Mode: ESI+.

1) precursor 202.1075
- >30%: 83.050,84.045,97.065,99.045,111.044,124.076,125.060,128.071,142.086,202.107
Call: Ion formula C9H16NO4+; adduct and structure open. RT 1.3 min.
Fragment ions: 202.107 precursor | 142.086 C7H12NO2+ (loss of C2H4O2) | 128.071 C6H10NO2+ (loss of C3H6O2) | 125.060 C7H9O2+ (loss of C2H7NO2) | 124.076 C7H10NO+ (loss of C2H6O3) | 111.044 C6H7O2+ (loss of C3H9NO2) | 99.045 C5H7O2+ | 97.065 C6H9O+ | 84.045 C4H6NO+ | 83.050 C5H7O+

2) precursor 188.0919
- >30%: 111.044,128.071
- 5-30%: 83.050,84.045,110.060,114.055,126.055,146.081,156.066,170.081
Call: Ion formula C8H14NO4+; adduct and structure open. Likely class: Organooxygen compounds. Possibly formed in the source. RT 1.3 min.
Fragment ions: 170.081 C8H12NO3+ (loss of H2O) | 156.066 C7H10NO3+ (loss of CH4O) | 146.081 C6H12NO3+ (loss of C2H2O) | 128.071 C6H10NO2+ (loss of C2H4O2) | 126.055 C6H8NO2+ (loss of C2H6O2) | 114.055 C5H8NO2+ (loss of C3H6O2) | 111.044 C6H7O2+ (loss of C2H7NO2) | 110.060 C6H8NO+ (loss of C2H6O3) | 84.045 C4H6NO+ | 83.050 C5H7O+

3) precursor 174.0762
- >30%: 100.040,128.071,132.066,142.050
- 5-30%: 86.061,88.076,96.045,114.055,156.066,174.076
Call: C7H12NO4+; most likely C7H11NO4 as [M+H]+. No structure assigned. RT 1.3 min.
Fragment ions: 174.076 precursor | 156.066 C7H10NO3+ (loss of H2O) | 142.050 C6H8NO3+ (loss of CH4O) | 132.066 C5H10NO3+ (loss of C2H2O) | 128.071 C6H10NO2+ (loss of CH2O2) | 114.055 C5H8NO2+ (loss of C2H4O2) | 100.040 C4H6NO2+ (loss of C3H6O2) | 96.045 C5H6NO+ (loss of C2H6O3) | 88.076 C4H10NO+ (loss of C3H2O3) | 86.061 C4H8NO+ (loss of C3H4O3)

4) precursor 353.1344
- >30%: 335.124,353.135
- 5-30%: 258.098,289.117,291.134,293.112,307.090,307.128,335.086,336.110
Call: Ion formula probably C16H21N2O7+. RT 1.3 min.
Fragment ions: 353.135 precursor | 336.110 C16H18NO7+ (loss of NH3) | 335.124 C16H19N2O6+ (loss of H2O) | 307.128 C15H19N2O5+ (loss of CH2O2) | 291.134 C15H19N2O4+ (loss of CH2O3) | 289.117 C12H19NO7+• | 258.098 C11H16NO6+ (loss of C5H5NO)

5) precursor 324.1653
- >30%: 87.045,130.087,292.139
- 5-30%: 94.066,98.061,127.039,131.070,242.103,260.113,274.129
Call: C13H26NO8+; most likely C13H25NO8 as [M+H]+. No structure assigned. Likely class: Organooxygen compounds. RT 1.4 min.
Fragment ions: 292.139 C12H22NO7+ (loss of CH4O) | 274.129 C12H20NO6+ (loss of CH6O2) | 260.113 C11H18NO6+ (loss of C2H8O2) | 242.103 C11H16NO5+ (loss of C2H10O3) | 131.070 C6H11O3+ | 130.087 C6H12NO2+ | 127.039 C6H7O3+ | 98.061 C5H8NO+ | 94.066 C6H8N+ | 87.045 C4H7O2+

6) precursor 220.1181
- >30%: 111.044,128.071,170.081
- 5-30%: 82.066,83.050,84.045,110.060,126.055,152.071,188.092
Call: Ion formula C9H18NO5+; adduct and structure open. Likely class: Organooxygen compounds. RT 1.4 min.
Fragment ions: 188.092 C8H14NO4+ (loss of CH4O) | 170.081 C8H12NO3+ (loss of CH6O2) | 152.071 C8H10NO2+ (loss of CH8O3) | 128.071 C6H10NO2+ (loss of C3H8O3) | 126.055 C6H8NO2+ (loss of C3H10O3) | 111.044 C6H7O2+ | 110.060 C6H8NO+ | 84.045 C4H6NO+ | 83.050 C5H7O+ | 82.066 C5H8N+

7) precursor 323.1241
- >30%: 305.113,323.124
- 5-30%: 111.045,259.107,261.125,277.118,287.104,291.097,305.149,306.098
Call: Ion formula C15H19N2O6+; adduct and structure open. RT 1.4 min.
Fragment ions: 323.124 precursor | 306.098 C15H16NO6+ (loss of NH3) | 305.113 C15H17N2O5+ (loss of H2O) | 291.097 C14H15N2O5+ (loss of CH4O) | 287.104 C15H15N2O4+ (loss of 2 H2O) | 261.125 C14H17N2O3+ (loss of CH2O3) | 259.107 C11H17NO6+• | 111.045 C6H7O2+

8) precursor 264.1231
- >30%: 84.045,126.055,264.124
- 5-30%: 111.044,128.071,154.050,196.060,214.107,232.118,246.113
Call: Ion formula C14H18NO4+; adduct and structure open. RT 1.4 min.
Fragment ions: 264.124 precursor | 246.113 C14H16NO3+ (loss of H2O) | 214.107 C10H16NO4+ (loss of C4H2) | 196.060 C9H10NO4+ (loss of C5H8) | 154.050 C7H8NO3+ | 128.071 C6H10NO2+ | 126.055 C6H8NO2+ | 111.044 C6H7O2+ | 84.045 C4H6NO+

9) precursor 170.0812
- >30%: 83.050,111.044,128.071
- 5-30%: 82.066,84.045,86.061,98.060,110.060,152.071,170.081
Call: Ion formula C8H12NO3+; adduct and structure open. Possibly formed in the source. RT 1.4 min.
Fragment ions: 170.081 precursor | 152.071 C8H10NO2+ (loss of H2O) | 128.071 C6H10NO2+ (loss of C2H2O) | 111.044 C6H7O2+ (loss of C2H5NO) | 110.060 C6H8NO+ (loss of C2H4O2) | 98.060 C5H8NO+ (loss of C3H4O2) | 86.061 C4H8NO+ (loss of C4H4O2) | 84.045 C4H6NO+ (loss of C4H6O2) | 83.050 C5H7O+ (loss of C3H5NO2) | 82.066 C5H8N+ (loss of C3H4O3)

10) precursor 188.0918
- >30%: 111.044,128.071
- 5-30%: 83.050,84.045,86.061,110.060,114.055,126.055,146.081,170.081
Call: Ion formula C8H14NO4+; adduct and structure open. Likely class: Organooxygen compounds. Possibly formed in the source. RT 1.4 min.
Fragment ions: 170.081 C8H12NO3+ (loss of H2O) | 146.081 C6H12NO3+ (loss of C2H2O) | 128.071 C6H10NO2+ (loss of C2H4O2) | 126.055 C6H8NO2+ (loss of C2H6O2) | 114.055 C5H8NO2+ (loss of C3H6O2) | 111.044 C6H7O2+ (loss of C2H7NO2) | 110.060 C6H8NO+ (loss of C2H6O3) | 86.061 C4H8NO+ | 84.045 C4H6NO+ | 83.050 C5H7O+

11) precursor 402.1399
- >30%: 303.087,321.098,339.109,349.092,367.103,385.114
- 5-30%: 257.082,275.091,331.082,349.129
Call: C17H24NO10+; most likely C17H20O10 as [M+NH4]+. No structure assigned. RT 1.4 min.
Fragment ions: 385.114 C17H21O10+ (loss of NH3) | 367.103 C17H19O9+ (loss of H2O + NH3) | 349.092 C17H17O8+ (loss of 2 H2O + NH3) | 339.109 C16H19O8+ (loss of CH5NO2) | 331.082 C17H15O7+ (loss of H9NO3) | 321.098 C16H17O7+ (loss of CH7NO3) | 303.087 C16H15O6+ (loss of CH9NO4) | 275.091 C15H15O5+ | 257.082 C15H13O4+

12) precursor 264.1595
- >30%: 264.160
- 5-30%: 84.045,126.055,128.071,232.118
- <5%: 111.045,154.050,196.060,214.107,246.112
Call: Ion formula C15H22NO3+; adduct and structure open. RT 1.4 min.
Fragment ions: 264.160 precursor | 154.050 C7H8NO3+ | 128.071 C6H10NO2+ | 126.055 C6H8NO2+ | 111.045 C6H7O2+ | 84.045 C4H6NO+

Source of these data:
Source given for the study: environmental samples
Acquired on: Q Exactive
Preparation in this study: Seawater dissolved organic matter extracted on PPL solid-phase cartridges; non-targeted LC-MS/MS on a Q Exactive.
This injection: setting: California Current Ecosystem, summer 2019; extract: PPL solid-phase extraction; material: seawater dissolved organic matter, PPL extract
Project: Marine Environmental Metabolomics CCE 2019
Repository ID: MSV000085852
